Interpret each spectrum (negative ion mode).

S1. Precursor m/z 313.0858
69.0761 | 2; 79.9575 | 3; 80.9650 | 6 HO3S-; 85.0292 | 2; 96.9599 | 2; 102.9288 | 2; 124.0071 | 56 C2H6NO3S-; 156.9876 | 2; 313.0854 | 100 C13H17N2O5S- precursor
Assignment: Ion C13H17N2O5S-, likely [M-H]- of C13H18N2O5S; structure open. Eluted at 3.4 min. Energy setting: 30.
Chance of each structure for C13H18N2O5S [M-H]-: 2-[(2-acetamido-3-phenylpropanoyl)amino]ethanesulfonic acid, CC(=O)NC(Cc1ccccc1)C(=O)NCCS(=O)(=O)O (in silico), p=15%; none of these, p=85%

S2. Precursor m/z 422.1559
80.9652 | 3; 112.9377 | 4; 127.0512 | 8 C5H7N2O2-; 128.0351 | 100 C5H6NO3-; 164.0712 | 18 C9H10NO2-; 239.0676 | 5 C10H11N2O5-; 257.0927 | 4; 275.1030 | 40 C14H15N2O4-; 293.1138 | 8 C14H17N2O5-; 378.1590 | 7
Assignment: Ion C19H24N3O8-, likely [M-H]- of C19H25N3O8; structure open. Class: Carboxylic acids and derivatives. Eluted at 3.4 min. Energy setting: 30.
Chance of each structure for C19H25N3O8 [M-H]-: Glu-Glu-Phe, NC(CCC(=O)O)C(=O)NC(CCC(=O)O)C(=O)NC(Cc1ccccc1)C(=O)O, p=23%; NC(CCC(=O)NC(CCC(=O)O)C(=O)NC(Cc1ccccc1)C(=O)O)C(=O)O (in silico), p=6%; none of these, p=71%

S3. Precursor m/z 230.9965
79.9573 | 12; 80.9653 | 3; 136.0170 | 4; 151.0398 | 100 C8H7O3- (loss of SO3); 230.9964 | 9 C8H7O6S- precursor
Assignment: Ion C8H7O6S-, likely [M-H]- of C8H8O6S; structure open. Eluted at 3.4 min. Energy setting: 30.
Chance of each structure for C8H8O6S [M-H]-: 2-[4-(sulfooxy)phenyl]acetic acid, O=C(O)Cc1ccc(OS(=O)(=O)O)cc1, p=35%; 3-Hydroxyphenylaceitic acid sulfate, O=C(O)Cc1cccc(OS(=O)(=O)O)c1, p=4%; none of these, p=61%

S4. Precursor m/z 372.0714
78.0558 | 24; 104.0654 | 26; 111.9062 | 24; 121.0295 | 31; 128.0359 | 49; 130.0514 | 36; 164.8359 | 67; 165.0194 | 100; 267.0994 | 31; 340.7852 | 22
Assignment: Unassigned. Eluted at 3.4 min. Energy setting: 30.

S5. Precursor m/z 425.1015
80.9650 | 71 HO3S-; 203.0583 | 12 C11H9NO3-•; 285.0308 | 9; 311.1033 | 10 C17H15N2O4-; 313.1186 | 14 C17H17N2O4-; 325.1186 | 43 C18H17N2O4- (loss of H4O4S); 329.1136 | 31 C17H17N2O5- (loss of CH4O3S); 343.1287 | 100 C18H19N2O5- (loss of H2O3S); 393.0751 | 32 C17H17N2O7S- (loss of CH4O); 425.1008 | 31 C18H21N2O8S- precursor
Assignment: Ion C18H21N2O8S-, likely [M-H]- of C18H22N2O8S; structure open. Eluted at 3.4 min. Energy setting: 30.

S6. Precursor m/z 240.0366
74.0250 | 1 C2H4NO2-; 79.9572 | 4; 80.9650 | 25 HO3S-; 100.0766 | 3 C5H10NO-; 126.0921 | 1 C7H12NO-; 158.0641 | 10 C7H12NOS- (loss of H2O3S); 160.0797 | 7 C7H14NOS- (loss of SO3); 176.0746 | 16 C7H14NO2S- (loss of O2S); 240.0363 | 100 C7H14NO4S2- precursor
Assignment: Composition C7H14NO4S2-; not identified further. Eluted at 3.4 min. Energy setting: 30.

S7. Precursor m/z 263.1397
79.9572 | 7; 80.9652 | 17; 91.0552 | 7 C7H7-; 115.0876 | 65 C5H11N2O-; 147.0444 | 17 C9H7O2-; 157.0246 | 4; 164.0717 | 12 C9H10NO2- (loss of C5H9NO); 206.0455 | 4; 219.1497 | 10 C13H19N2O- (loss of CO2); 263.1397 | 100 C14H19N2O3- precursor
Assignment: Tentative: Valylphenylalanine (C14H20N2O3, [M-H]-), CC(C)C(N)C(=O)NC(Cc1ccccc1)C(=O)O, or a close isomer. Compound class: Organic acids and derivatives > Carboxylic acids and derivatives. Eluted at 3.4 min. Energy setting: 30.

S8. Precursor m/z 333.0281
80.9650 | 6 HO3S-; 253.0712 | 100 C12H13O6- (loss of SO3); 333.0266 | 11 C12H13O9S- precursor
Assignment: Ion C12H13O9S-, likely [M-H]- of C12H14O9S; structure open. Eluted at 3.4 min. Energy setting: 30.
Chance of each structure for C12H14O9S [M-H]-: O=C(C=Cc1ccc(O)c(O)c1)OCC(CO)OS(=O)(=O)O (in silico), p=7%; O=C(C=Cc1ccc(O)c(O)c1)OCC(O)COS(=O)(=O)O (in silico), p=5%; none of these, p=88%

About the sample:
Source: Mus musculus
MS platform: Thermo Orbitrap Exploris 120
Time: 8 weeks
Extract: 80% methanol-water
Strain: C57BL/6J
Dose: 0 mg/kg
Treatment: saline control (gavage)
Material: ileal contents
Project: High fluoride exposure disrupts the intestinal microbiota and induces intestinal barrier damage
